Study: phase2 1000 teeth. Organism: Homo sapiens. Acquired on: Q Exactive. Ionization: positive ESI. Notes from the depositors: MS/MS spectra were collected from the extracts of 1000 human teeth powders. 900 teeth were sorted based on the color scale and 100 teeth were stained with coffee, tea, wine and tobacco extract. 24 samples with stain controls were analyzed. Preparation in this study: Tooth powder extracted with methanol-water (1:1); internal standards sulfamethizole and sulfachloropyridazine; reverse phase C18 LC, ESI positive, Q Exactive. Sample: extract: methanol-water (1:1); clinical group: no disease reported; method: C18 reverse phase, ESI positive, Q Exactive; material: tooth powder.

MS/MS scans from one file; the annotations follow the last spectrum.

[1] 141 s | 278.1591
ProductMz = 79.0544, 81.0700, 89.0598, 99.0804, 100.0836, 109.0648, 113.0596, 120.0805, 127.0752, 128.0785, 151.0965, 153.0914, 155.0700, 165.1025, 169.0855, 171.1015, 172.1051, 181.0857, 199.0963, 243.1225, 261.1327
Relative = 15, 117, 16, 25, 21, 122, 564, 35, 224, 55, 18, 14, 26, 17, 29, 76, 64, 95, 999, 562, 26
ion = -, C6H9+, -, -, -, C7H9O+, C6H9O2+, -, C7H11O2+, -, -, -, -, -, -, C9H15O3+, -, C10H13O3+ loss of C2H11NO3, C10H15O4+ loss of C2H9NO2, C12H19O5+ loss of H2O + NH3, -
[2] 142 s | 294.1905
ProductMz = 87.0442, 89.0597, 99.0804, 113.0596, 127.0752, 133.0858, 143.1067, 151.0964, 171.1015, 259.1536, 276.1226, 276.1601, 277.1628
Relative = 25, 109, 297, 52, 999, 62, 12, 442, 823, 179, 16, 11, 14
ion = -, C4H9O2+, C6H11O+, C6H9O2+, C7H11O2+, C6H13O3+, -, C6H15O4+, -, C13H23O5+ loss of H2O + NH3, -, -, -
[3] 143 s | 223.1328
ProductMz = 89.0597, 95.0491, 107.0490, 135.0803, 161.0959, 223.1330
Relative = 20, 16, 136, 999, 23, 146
ion = -, -, C7H7O+, C9H11O+ loss of C4H8O2, -, C13H19O3+ (precursor)
[4] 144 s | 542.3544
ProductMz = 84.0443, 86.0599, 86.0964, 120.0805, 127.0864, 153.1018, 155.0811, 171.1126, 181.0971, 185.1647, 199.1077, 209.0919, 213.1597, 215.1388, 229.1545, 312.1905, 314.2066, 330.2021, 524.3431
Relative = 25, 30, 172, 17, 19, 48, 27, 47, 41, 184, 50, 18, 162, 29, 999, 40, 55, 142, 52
ion = -, -, C5H12N+, -, -, C8H13N2O+, -, C8H15N2O2+, C9H13N2O2+, C10H21N2O+, C9H15N2O3+, -, C11H21N2O2+, -, C11H21N2O3+, -, C15H28N3O4+, C15H28N3O5+, C26H46N5O6+ loss of H2O
[5] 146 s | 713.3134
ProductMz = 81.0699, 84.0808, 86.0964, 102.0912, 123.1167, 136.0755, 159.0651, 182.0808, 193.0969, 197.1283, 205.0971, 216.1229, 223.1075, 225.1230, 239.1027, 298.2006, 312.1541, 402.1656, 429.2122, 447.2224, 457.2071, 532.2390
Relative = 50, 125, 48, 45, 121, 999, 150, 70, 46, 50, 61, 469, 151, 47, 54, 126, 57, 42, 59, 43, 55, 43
ion = C6H9+, C5H10N+, C5H12N+, C5H12NO+, C9H15+, C8H10NO+, C7H11O4+, C9H12NO3+, C10H13N2O2+, C10H17N2O2+, C11H13N2O2+, C10H18NO4+, C11H15N2O3+, C11H17N2O3+, -, C16H28NO4+, C14H22N3O5+, C20H24N3O6+, -, -, -, C25H34N5O8+
[6] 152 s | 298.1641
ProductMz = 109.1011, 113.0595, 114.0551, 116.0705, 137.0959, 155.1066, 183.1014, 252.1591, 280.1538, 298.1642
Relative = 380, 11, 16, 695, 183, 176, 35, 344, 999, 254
ion = C8H13+, -, -, C5H10NO2+, C9H13O+, C9H15O2+, -, C14H22NO3+ loss of CH2O2, C15H22NO4+ loss of H2O, C15H24NO5+ (precursor)
[7] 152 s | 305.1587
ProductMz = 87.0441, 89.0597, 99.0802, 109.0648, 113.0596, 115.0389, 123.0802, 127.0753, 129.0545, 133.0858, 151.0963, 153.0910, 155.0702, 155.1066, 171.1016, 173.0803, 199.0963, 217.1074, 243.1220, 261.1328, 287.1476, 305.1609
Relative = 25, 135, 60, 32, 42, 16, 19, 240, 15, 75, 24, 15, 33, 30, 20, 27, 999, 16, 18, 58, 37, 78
ion = -, C4H9O2+, C6H11O+, -, C6H9O2+, -, -, C7H11O2+, -, C6H13O3+, -, -, -, -, -, -, C10H15O4+, -, -, C12H21O6+ loss of C2H4O, -, C14H25O7+ (precursor)
[8] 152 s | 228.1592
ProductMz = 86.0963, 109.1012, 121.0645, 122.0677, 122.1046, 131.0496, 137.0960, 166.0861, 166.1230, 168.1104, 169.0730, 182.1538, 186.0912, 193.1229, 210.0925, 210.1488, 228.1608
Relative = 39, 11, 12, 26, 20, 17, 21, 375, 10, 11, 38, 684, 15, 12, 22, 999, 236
ion = -, -, -, -, -, -, -, C9H12NO2+ loss of C3H10O, -, -, -, C11H20NO+ loss of CH2O2, -, -, -, C12H20NO2+ loss of H2O, C12H22NO3+ (precursor)
[9] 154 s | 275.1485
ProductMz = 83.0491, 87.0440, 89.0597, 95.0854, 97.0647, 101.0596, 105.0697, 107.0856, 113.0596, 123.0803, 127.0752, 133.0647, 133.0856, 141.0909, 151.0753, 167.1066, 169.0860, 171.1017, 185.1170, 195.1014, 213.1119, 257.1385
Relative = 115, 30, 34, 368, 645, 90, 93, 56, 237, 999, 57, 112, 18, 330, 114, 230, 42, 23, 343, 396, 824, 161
ion = C5H7O+, -, -, C7H11+, C6H9O+, C5H9O2+, C8H9+, C8H11+, C6H9O2+, C8H11O+, C7H11O2+, C9H9O+, -, C8H13O2+, C9H11O2+, C10H15O2+, C9H13O3+, -, C10H17O3+ loss of C3H6O3, C11H15O3+ loss of C2H8O3, C11H17O4+ loss of C2H6O2, C13H21O5+ loss of H2O
[10] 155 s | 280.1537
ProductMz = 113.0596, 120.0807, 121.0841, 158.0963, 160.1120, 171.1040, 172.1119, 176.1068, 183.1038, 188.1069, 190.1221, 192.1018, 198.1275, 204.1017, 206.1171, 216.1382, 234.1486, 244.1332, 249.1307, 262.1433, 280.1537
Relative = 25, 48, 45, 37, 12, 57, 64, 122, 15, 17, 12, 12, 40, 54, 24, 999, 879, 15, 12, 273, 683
ion = -, C8H10N+, -, -, -, -, C12H14N+, C11H14NO+, -, -, -, -, -, C12H14NO2+ loss of C3H8O2, -, C14H18NO+ loss of CH2O2 + H2O, C14H20NO2+ loss of CH2O2, -, -, C15H20NO3+ loss of H2O, C15H22NO4+ (precursor)
[11] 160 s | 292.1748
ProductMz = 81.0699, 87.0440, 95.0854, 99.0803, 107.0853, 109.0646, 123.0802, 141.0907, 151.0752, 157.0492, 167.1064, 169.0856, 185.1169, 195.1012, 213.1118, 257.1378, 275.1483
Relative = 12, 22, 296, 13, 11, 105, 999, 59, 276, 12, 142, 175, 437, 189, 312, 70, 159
ion = -, -, C7H11+, -, -, C7H9O+, C8H11O+, C8H13O2+, C9H11O2+, -, C10H15O2+, -, C10H17O3+, C11H15O3+ loss of C2H11NO3, C11H17O4+ loss of C2H9NO2, C13H21O5+ loss of H2O + NH3, C13H23O6+ loss of NH3
[12] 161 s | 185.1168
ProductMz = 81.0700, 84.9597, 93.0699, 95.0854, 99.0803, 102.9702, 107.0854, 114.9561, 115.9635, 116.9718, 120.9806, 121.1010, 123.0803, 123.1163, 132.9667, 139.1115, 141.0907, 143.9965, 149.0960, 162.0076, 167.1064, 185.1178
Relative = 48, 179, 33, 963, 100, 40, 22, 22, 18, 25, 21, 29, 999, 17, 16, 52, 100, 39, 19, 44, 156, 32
ion = C6H9+, -, -, C7H11+ loss of C3H6O3, C6H11O+ loss of C4H6O2, -, -, -, -, -, -, -, C8H11O+ loss of C2H6O2, -, -, C9H15O+ loss of CH2O2, C8H13O2+ loss of C2H4O, -, -, -, C10H15O2+ loss of H2O, C10H17O3+ (precursor)
[13] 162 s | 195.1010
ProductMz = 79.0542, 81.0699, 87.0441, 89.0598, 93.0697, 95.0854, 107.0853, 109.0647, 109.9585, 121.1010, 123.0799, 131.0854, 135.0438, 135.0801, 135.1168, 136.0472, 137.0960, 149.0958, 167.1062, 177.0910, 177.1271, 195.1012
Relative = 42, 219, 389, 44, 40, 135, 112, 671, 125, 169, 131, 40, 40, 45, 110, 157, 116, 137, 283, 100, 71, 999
ion = C6H7+, C6H9+, C4H7O2+, -, C7H9+, C7H11+, C8H11+ loss of C3H4O3, C7H9O+ loss of C4H6O2, -, C9H13+ loss of C2H2O3, C8H11O+ loss of C3H4O2, C10H11+ loss of CH2O2 + H2O, C8H7O2+ loss of C3H8O, C9H11O+ loss of C2H4O2, -, -, C9H13O+ loss of C2H2O2, C10H13O+ loss of CH2O2, C10H15O2+ loss of CO, C11H13O2+ loss of H2O, -, C11H15O3+ (precursor)
[14] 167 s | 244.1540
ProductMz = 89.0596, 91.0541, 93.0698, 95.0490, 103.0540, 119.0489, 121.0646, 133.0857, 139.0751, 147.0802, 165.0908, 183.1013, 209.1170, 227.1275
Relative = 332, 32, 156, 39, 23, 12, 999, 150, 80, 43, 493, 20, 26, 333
ion = C4H9O2+, -, C7H9+, -, -, -, C8H9O+, C6H13O3+, C8H11O2+, C10H11O+ loss of C2H11NO3, C10H13O2+ loss of C2H9NO2, -, -, C12H19O4+ loss of NH3
[15] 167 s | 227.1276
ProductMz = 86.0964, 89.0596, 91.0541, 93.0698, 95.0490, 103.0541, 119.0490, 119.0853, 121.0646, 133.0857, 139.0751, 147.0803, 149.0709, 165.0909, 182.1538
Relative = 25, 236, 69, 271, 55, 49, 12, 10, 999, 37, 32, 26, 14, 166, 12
ion = -, C4H9O2+, C7H7+, C7H9+, C6H7O+, C8H7+, -, -, C8H9O+, -, -, -, -, C10H13O2+ loss of C2H6O2, -
[16] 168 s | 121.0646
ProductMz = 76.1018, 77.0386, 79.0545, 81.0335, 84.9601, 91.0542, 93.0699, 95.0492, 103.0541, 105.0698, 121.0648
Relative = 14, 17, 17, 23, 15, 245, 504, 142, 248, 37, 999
ion = -, -, -, C5H5O+ loss of C3H4, -, C7H7+ loss of CH2O, C7H9+ loss of CO, C6H7O+ loss of C2H2, C8H7+ loss of H2O, -, C8H9O+ (precursor)
[17] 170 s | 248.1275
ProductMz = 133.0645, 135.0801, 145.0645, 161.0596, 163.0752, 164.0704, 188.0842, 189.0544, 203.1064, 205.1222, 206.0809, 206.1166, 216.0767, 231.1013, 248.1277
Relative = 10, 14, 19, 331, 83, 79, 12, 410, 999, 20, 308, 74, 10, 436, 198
ion = -, -, -, C10H9O2+ loss of C4H9NO, C10H11O2+ loss of C4H7NO, C9H10NO2+ loss of C5H8O, -, C11H9O3+ loss of C3H9N, C13H15O2+ loss of CH3NO, -, C11H12NO3+ loss of C3H6, C12H16NO2+ loss of C2H2O, -, C14H15O3+ loss of NH3, C14H18NO3+ (precursor)
[18] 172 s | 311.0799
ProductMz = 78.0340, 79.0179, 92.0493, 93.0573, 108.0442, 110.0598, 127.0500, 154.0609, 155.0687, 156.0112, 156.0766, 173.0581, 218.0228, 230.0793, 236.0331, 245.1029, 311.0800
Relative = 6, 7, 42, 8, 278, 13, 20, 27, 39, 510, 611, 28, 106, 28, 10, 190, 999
ion = -, -, C6H6N+ (piece *c1ccc(N)cc1), -, C6H6NO+, C6H8NO+, C5H7N2O2+, C6H8N3O2+ (piece *Nc1cc(OC)nc(OC)n1), -, C6H6NO2S+ (piece *S(=O)(=O)c1ccc(N)cc1), C6H10N3O2+ (piece *Nc1cc(OC)nc(OC)n1), -, C6H8N3O4S+ (piece *S(=O)(=O)Nc1cc(OC)nc(OC)n1), -, -, C12H13N4O2+ loss of H2O2S, C12H15N4O4S+ (precursor)
[19] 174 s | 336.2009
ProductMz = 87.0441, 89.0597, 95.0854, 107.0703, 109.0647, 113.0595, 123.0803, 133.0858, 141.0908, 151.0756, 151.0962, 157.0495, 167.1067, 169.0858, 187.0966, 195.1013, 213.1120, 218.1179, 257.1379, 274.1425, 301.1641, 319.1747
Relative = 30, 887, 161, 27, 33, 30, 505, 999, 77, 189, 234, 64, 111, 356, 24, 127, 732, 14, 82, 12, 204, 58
ion = -, C4H9O2+, C7H11+, -, -, -, C8H11O+, C6H13O3+, C8H13O2+, C9H11O2+, C6H15O4+, C7H9O4+, C10H15O2+, C9H13O3+, -, -, -, -, C13H21O5+ loss of C2H9NO2, -, C15H25O6+ loss of H2O + NH3, C15H27O7+ loss of NH3
[20] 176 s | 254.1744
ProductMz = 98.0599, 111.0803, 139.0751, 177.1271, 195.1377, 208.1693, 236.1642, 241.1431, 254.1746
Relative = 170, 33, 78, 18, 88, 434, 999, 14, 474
ion = C5H8NO+, -, C8H11O2+, -, C12H19O2+ loss of C2H5NO, C13H22NO+ loss of CH2O2, C14H22NO2+ loss of H2O, -, C14H24NO3+ (precursor)
[21] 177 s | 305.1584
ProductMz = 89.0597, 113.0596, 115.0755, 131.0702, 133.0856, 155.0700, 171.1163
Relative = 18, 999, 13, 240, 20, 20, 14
ion = -, C6H9O2+, -, C6H11O3+, -, -, -
[22] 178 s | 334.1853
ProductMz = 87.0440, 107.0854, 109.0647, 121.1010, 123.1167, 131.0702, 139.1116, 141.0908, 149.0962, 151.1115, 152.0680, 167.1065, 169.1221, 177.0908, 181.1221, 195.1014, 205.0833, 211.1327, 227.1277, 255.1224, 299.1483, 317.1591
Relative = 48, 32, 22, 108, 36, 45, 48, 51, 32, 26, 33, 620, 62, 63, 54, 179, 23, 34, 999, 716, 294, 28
ion = C4H7O2+, -, -, C9H13+, -, C6H11O3+, C9H15O+, C8H13O2+, -, -, -, C10H15O2+, C10H17O2+, C11H13O2+, C11H17O2+, -, -, -, C12H19O4+, C13H19O5+ loss of C2H9NO2, C15H23O6+ loss of H2O + NH3, -
[23] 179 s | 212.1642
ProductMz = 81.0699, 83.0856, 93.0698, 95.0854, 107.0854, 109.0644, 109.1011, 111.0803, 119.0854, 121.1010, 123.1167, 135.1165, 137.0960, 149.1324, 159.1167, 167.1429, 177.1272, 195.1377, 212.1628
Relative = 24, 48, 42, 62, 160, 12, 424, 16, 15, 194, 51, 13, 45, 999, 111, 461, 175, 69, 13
ion = -, C6H11+, C7H9+, C7H11+, C8H11+, -, C8H13+, -, -, C9H13+ loss of C3H9NO2, C9H15+ loss of C3H7NO2, -, C9H13O+ loss of C3H9NO, C11H17+ loss of CH5NO2, C12H15+ loss of 2 H2O + NH3, C11H19O+ loss of CH3NO, C12H17O+ loss of H2O + NH3, C12H19O2+ loss of NH3, C12H22NO2+ (precursor)
[24] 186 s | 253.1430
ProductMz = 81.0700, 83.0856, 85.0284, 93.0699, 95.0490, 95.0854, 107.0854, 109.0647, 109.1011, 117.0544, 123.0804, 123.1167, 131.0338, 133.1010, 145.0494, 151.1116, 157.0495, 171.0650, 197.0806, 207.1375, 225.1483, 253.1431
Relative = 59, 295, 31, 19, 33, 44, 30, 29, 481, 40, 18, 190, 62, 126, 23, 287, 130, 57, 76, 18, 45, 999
ion = C6H9+, C6H11+, C4H5O2+, C7H9+, C6H7O+, C7H11+, C8H11+, C7H9O+, C8H13+, C5H9O3+, -, C9H15+, C5H7O4+, C10H13+, C6H9O4+, C10H15O+, C7H9O4+ loss of C7H12, C8H11O4+ loss of C6H10, C10H13O4+ loss of C4H8, -, C13H21O3+ loss of CO, C14H21O4+ (precursor)
[25] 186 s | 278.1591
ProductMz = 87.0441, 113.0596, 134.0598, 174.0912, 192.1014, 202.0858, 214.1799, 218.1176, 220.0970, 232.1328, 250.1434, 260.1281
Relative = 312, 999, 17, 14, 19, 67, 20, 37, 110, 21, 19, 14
ion = C4H7O2+, C6H9O2+, -, -, -, -, -, -, -, -, -, -

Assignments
1 (278.1591): The ion is C12H24NO6+.
2 (294.1905): Likely formula C13H24O6 ([M+NH4]+, ion C13H28NO6+).
Structure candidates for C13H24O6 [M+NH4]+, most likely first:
- CC(=O)CCCCC(=O)OCCOCCOCCO (in silico), p=0.17
- other, p=0.83
3 (223.1328): The ion is C13H19O3+.
4 (542.3544): Likely formula C26H47N5O7 ([M+H]+, ion C26H48N5O7+). Class: Polypeptides.
5 (713.3134): Likely formula C34H44N6O11 ([M+H]+, ion C34H45N6O11+). Class: Polypeptides.
Structure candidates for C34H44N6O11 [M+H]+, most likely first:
- CC(C)CC(NC(=O)C1CCC(=O)N1)C(=O)NC(CO)C(=O)NC(Cc1ccc(O)cc1)C(=O)NCC(=O)NC(Cc1ccc(O)cc1)C(=O)O (in silico), p=0.14
- CCC(C)C(NC(=O)C1CCC(=O)N1)C(=O)NC(CO)C(=O)NC(Cc1ccc(O)cc1)C(=O)NCC(=O)NC(Cc1ccc(O)cc1)C(=O)O (in silico), p=0.04
- other, p=0.82
6 (298.1641): Likely formula C15H23NO5 ([M+H]+, ion C15H24NO5+). Class: Carboxylic acids and derivatives.
Structure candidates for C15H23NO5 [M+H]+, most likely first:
- CC1(C(=O)N2CCCC2C(=O)O)CCC(C(=O)O)C1(C)C, p=0.15
- CC1(C(=O)O)CCC(C(=O)N2CCCC2C(=O)O)C1(C)C (in silico), p=0.13
- other, p=0.72
7 (305.1587): Tentative composition C14H25O7+.
8 (228.1592): Likely formula C12H21NO3 ([M+H]+, ion C12H22NO3+).
9 (275.1485): Likely formula C13H22O6 ([M+H]+, ion C13H23O6+).
10 (280.1537): The ion is C15H22NO4+. Co-elutes with 6, which gives this ion as a fragment: possibly formed in the source.
11 (292.1748): The ion is C13H26NO6+.
12 (185.1168): The ion is C10H17O3+. Co-elutes with 11, which gives this ion as a fragment: possibly formed in the source.
13 (195.1010): The ion is C11H15O3+.
14 (244.1540): The ion is C12H22NO4+. Class: Phenol ethers.
15 (227.1276): The ion is C12H19O4+. Class: Phenol ethers. May be an in-source fragment of 14.
16 (121.0646): The ion is C8H9O+. Class: Benzene and substituted derivatives. Possibly formed in the source. May be an in-source fragment of 14.
17 (248.1275): The ion is C14H18NO3+.
18 (311.0799): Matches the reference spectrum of Sulfadimethoxine. Formula C12H14N4O4S, ion [M+H]+, structure COc1cc(NS(=O)(=O)c2ccc(N)cc2)nc(OC)n1. Belongs to Benzenoids / Benzene and substituted derivatives.
19 (336.2009): Likely formula C15H26O7 ([M+NH4]+, ion C15H30NO7+).
20 (254.1744): Likely formula C14H23NO3 ([M+H]+, ion C14H24NO3+). Class: Pyrrolidines.
Structure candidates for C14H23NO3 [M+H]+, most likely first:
- CC1(C(=O)O)CCC(C(=O)N2CCCC2)C1(C)C, p=0.45
- other, p=0.55
21 (305.1584): Tentative composition C14H25O7+.
22 (334.1853): Likely formula C15H24O7 ([M+NH4]+, ion C15H28NO7+).
23 (212.1642): The ion is C12H22NO2+.
24 (253.1430): The ion is C14H21O4+.
25 (278.1591): Likely formula C12H20O6 ([M+NH4]+, ion C12H24NO6+).
Structure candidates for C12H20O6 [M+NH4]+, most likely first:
- 2-[2-(2-acetyloxyethoxy)ethoxy]ethyl 2-methylprop-2-enoate, C=C(C)C(=O)OCCOCCOCCOC(C)=O (in silico), p=0.15
- other, p=0.85
